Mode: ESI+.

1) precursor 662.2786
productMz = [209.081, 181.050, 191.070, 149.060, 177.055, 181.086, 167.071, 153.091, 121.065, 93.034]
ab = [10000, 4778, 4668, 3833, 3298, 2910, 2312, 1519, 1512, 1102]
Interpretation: Ion C33H44NO13+, likely [M+NH4]+ of C33H40O13; structure open. tR 205 s.
Fragment ions: 93.034 = C6H5O+; 121.065 = C8H9O+; 149.060 = C9H9O2+; 153.091 = C9H13O2+; 167.071 = C9H11O3+; 177.055 = C10H9O3+; 181.050 = C9H9O4+; 181.086 = C10H13O3+; 191.070 = C11H11O3+; 209.081 = C11H13O4+

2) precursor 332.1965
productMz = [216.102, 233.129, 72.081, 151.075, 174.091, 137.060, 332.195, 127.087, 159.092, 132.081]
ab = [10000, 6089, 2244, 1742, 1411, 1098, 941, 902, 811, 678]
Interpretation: Ion C18H26N3O3+, likely [M+H]+ of C18H25N3O3; structure open. Likely class: Carboxylic acids and derivatives. tR 183 s.
Fragment ions: 72.081 = C4H10N+; 127.087 = C6H11N2O+; 132.081 = C9H10N+; 137.060 = C8H9O2+ loss of C10H17N3O; 151.075 = C9H11O2+ loss of C9H15N3O; 159.092 = C10H11N2+ loss of C8H15NO3; 174.091 = C11H12NO+ loss of C7H14N2O2; 216.102 = C13H14NO2+ loss of C5H12N2O; 233.129 = C13H17N2O2+ loss of C5H9NO; 332.195 = C18H26N3O3+ precursor
Chance of each structure for C18H25N3O3 [M+H]+: CCOC(=O)C(Cc1c[nH]c2ccccc12)NC(=O)C(N)C(C)C (in silico), p=0.22; other, p=0.78

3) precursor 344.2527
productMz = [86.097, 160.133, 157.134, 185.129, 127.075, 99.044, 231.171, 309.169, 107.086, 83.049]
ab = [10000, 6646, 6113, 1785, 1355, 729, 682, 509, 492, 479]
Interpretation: Ion C17H34N3O4+, likely [M+H]+ of C17H33N3O4; structure open. Likely class: Polypeptides. tR 182 s.
Fragment ions: 83.049 = C5H7O+; 86.097 = C5H12N+; 99.044 = C5H7O2+; 107.086 = C8H11+; 127.075 = C7H11O2+; 157.134 = C8H17N2O+ loss of C9H17NO3; 160.133 = C8H18NO2+ loss of C9H16N2O2; 185.129 = C9H17N2O2+ loss of C8H17NO2; 231.171 = C11H23N2O3+ loss of C6H11NO

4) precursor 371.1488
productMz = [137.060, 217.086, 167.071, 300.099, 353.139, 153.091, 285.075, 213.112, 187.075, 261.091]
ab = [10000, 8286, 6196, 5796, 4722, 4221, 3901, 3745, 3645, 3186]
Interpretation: Precursor ion composition C21H23O6+; no structure assigned. tR 199 s.
Fragment ions: 137.060 = C8H9O2+; 153.091 = C9H13O2+; 167.071 = C9H11O3+; 187.075 = C12H11O2+ loss of C9H12O4; 213.112 = C11H17O4+ loss of C10H6O2; 217.086 = C13H13O3+ loss of C8H10O3; 261.091 = C18H13O2+ loss of C3H10O4; 285.075 = C16H13O5+ loss of C5H10O; 300.099 = C17H16O5+•; 353.139 = C21H21O5+ loss of H2O

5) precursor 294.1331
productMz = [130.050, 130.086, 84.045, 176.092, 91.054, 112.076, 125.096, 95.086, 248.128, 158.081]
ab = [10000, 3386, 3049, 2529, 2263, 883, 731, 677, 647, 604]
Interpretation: Ion C15H20NO5+, likely [M+H]+ of C15H19NO5; structure open. Likely class: Carboxylic acids and derivatives. tR 192 s.
Fragment ions: 84.045 = C4H6NO+; 91.054 = C7H7+; 95.086 = C7H11+ loss of C8H9NO5; 112.076 = C6H10NO+ loss of C9H10O4; 125.096 = C8H13O+ loss of C7H7NO4; 130.050 = C5H8NO3+ loss of C10H12O2; 130.086 = C6H12NO2+ loss of C9H8O3; 158.081 = C7H12NO3+ loss of C8H8O2; 176.092 = C7H14NO4+ loss of C8H6O; 248.128 = C14H18NO3+ loss of CH2O2
Chance of each structure for C15H19NO5 [M+H]+: 5-ethoxy-5-oxo-2-[(2-phenylacetyl)amino]pentanoic acid, CCOC(=O)CCC(NC(=O)Cc1ccccc1)C(=O)O, p=0.36; other, p=0.64

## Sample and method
Source: Homo sapiens
Instrument: Q Exactive
Method: C18 positive ESI, Q Exactive
Clinical group: healthy
Extract: ethanol-water (9:1)
Material: vagina
Study: Amerindians UrbanizationGradient
